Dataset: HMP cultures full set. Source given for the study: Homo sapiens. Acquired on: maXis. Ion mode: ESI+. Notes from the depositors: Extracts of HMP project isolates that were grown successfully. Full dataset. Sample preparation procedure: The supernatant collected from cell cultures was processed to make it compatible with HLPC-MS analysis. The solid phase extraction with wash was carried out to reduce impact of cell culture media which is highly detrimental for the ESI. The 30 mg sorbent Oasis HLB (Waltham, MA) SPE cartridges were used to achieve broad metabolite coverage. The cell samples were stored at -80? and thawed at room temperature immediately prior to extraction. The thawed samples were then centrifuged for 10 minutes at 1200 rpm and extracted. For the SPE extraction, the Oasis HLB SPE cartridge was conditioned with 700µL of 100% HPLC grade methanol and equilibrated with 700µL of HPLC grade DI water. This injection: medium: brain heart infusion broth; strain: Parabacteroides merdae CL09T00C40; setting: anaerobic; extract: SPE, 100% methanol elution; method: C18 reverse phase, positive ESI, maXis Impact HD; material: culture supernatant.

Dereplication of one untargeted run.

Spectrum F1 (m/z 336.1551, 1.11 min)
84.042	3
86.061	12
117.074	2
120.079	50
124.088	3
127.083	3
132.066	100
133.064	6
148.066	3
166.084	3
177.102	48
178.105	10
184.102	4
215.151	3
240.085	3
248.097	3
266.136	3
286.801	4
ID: Likely formula C16H21N3O5 ([M+H]+, ion C16H22N3O5+).
Chance of each structure for C16H21N3O5 [M+H]+: NCC(=O)NC(Cc1ccccc1)C(=O)N1CC(O)CC1C(=O)O (in silico): 13% | NC(Cc1ccccc1)C(=O)NCC(=O)N1CC(O)CC1C(=O)O (in silico): 8% | something else: 79%
Assigned peaks: 86.061: C4H8NO+ | 132.066: C5H10NO3+ | 133.064: C9H9O+ | 177.102: C10H13N2O+

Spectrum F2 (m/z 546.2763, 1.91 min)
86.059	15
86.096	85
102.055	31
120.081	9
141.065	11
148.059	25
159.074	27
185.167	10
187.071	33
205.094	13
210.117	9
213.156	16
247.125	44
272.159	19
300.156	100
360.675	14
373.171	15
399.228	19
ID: Likely formula C23H39N5O10 ([M+H]+, ion C23H40N5O10+).
Assigned peaks: 86.059: C4H8NO+ | 86.096: C5H12N+ | 102.055: C4H8NO2+ | 141.065: C6H9N2O2+ | 148.059: C5H10NO4+ | 187.071: C7H11N2O4+ | 272.159: C12H22N3O4+ | 373.171: C15H25N4O7+

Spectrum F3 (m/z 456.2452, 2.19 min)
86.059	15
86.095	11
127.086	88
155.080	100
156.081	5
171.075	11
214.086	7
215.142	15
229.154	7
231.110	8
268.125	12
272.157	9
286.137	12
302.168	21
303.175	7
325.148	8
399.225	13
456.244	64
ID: Likely formula C20H33N5O7 ([M+H]+, ion C20H34N5O7+).
Assigned peaks: 86.059: C4H8NO+ | 86.095: C5H12N+ | 127.086: C6H11N2O+ | 155.080: C7H11N2O2+ | 171.075: C5H9N5O2+• | 214.086: C13H12NO2+ | 215.142: C15H19O+ | 229.154: C11H21N2O3+ | 268.125: C7H18N5O6+ | 272.157: C7H22N5O6+ | 325.148: C14H21N4O5+ | 399.225: C18H31N4O6+ loss of C2H3NO | 456.244: C20H34N5O7+ (precursor)

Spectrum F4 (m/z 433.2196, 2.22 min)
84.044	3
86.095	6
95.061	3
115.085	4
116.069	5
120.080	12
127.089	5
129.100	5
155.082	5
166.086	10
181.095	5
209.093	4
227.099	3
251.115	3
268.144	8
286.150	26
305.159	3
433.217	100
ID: Likely formula C20H28N6O5 ([M+H]+, ion C20H29N6O5+).
Chance of each structure: N=C(N)NCCCC(NC(=O)C1CCC(=O)N1)C(=O)NC(Cc1ccccc1)C(=O)O as [M+H]+ (in silico): 14% | Glu-Arg-Phe, NC(N)=NCCCC(NC(=O)C(N)CCC(=O)O)C(=O)NC(Cc1ccccc1)C(=O)O as [M+H-H2O]+: 4% | something else: 82%
Assigned peaks: 84.044: C4H6NO+ | 86.095: C5H12N+ | 95.061: C5H7N2+ | 115.085: C5H11N2O+ | 116.069: C5H10NO2+ | 155.082: C7H11N2O2+ | 166.086: C9H12NO2+ | 209.093: C10H13N2O3+ | 227.099: C8H13N5O3+• | 268.144: C16H18N3O+ | 286.150: C11H20N5O4+ | 305.159: C15H21N4O3+ | 433.217: C20H29N6O5+ (precursor)

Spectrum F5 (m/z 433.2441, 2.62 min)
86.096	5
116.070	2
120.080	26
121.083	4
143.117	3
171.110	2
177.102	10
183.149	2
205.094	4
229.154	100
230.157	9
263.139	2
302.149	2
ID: Likely formula C22H32N4O5 ([M+H]+, ion C22H33N4O5+).
Chance of each structure for C22H32N4O5 [M+H]+: CCC(C)C(NC(=O)C1CCCN1C(=O)C(Cc1ccccc1)NC(=O)CN)C(=O)O (in silico): 7% | CC(C)CC(NC(=O)C1CCCN1C(=O)C(Cc1ccccc1)NC(=O)CN)C(=O)O (in silico): 3% | something else: 90%
Assigned peaks: 86.096: C5H12N+ | 177.102: C10H13N2O+ | 229.154: C11H21N2O3+

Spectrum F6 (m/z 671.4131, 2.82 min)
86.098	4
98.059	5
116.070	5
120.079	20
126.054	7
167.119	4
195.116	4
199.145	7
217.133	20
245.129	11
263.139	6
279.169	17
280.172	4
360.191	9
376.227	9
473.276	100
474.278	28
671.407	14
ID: Likely formula C35H54N6O7 ([M+H]+, ion C35H55N6O7+).
Chance of each structure for C35H54N6O7 [M+H]+: CC(C)CC(NC(=O)C(Cc1ccccc1)NC(=O)C1CCCN1C(=O)C1CCCN1C(=O)C(NC(=O)C(N)C(C)C)C(C)C)C(=O)O: 47% | CCC(C)C(NC(=O)C(Cc1ccccc1)NC(=O)C1CCCN1C(=O)C1CCCN1C(=O)C(NC(=O)C(N)C(C)C)C(C)C)C(=O)O (in silico): 3% | something else: 50%
Assigned peaks: 98.059: C5H8NO+ | 116.070: C5H10NO2+ | 126.054: C6H8NO2+ | 195.116: C15H15+ | 199.145: C10H19N2O2+ | 217.133: C13H17N2O+ | 245.129: C14H17N2O2+ | 263.139: C14H19N2O3+ | 279.169: C15H23N2O3+ | 360.191: C19H26N3O4+ | 376.227: C25H30NO2+ | 473.276: C25H37N4O5+

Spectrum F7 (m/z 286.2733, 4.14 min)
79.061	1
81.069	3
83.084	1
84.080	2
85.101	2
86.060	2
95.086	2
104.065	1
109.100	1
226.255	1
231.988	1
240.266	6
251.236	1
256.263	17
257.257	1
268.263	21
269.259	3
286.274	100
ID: Likely formula C17H35NO2 ([M+H]+, ion C17H36NO2+).
Chance of each structure for C17H35NO2 [M+H]+: 3-dehydro-15-methylhexadecasphinganine, CC(C)CCCCCCCCCCCC(=O)C(N)CO: 15% | 2-amino-1-hydroxyheptadecan-3-one, CCCCCCCCCCCCCCC(=O)C(N)CO: 7% | something else: 78%
Assigned peaks: 81.069: C6H9+ | 84.080: C5H10N+ | 85.101: C6H13+ | 86.060: C4H8NO+ | 95.086: C7H11+ | 240.266: C16H34N+ loss of CH2O2 | 251.236: C17H31O+ loss of H2O + NH3 | 256.263: C16H34NO+ loss of CH2O | 268.263: C17H34NO+ loss of H2O | 286.274: C17H36NO2+ (precursor)

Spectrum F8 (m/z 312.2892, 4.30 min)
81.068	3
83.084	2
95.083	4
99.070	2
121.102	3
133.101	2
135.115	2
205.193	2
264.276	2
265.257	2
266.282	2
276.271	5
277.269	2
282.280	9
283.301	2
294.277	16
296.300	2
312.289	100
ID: Ion formula C19H38NO2+; adduct and structure open.
Assigned peaks: 83.084: C6H11+ | 121.102: C9H13+ | 133.101: C10H13+ | 266.282: C18H36N+ loss of CH2O2 | 282.280: C18H36NO+ loss of CH2O | 294.277: C19H36NO+ loss of H2O | 312.289: C19H38NO2+ (precursor)
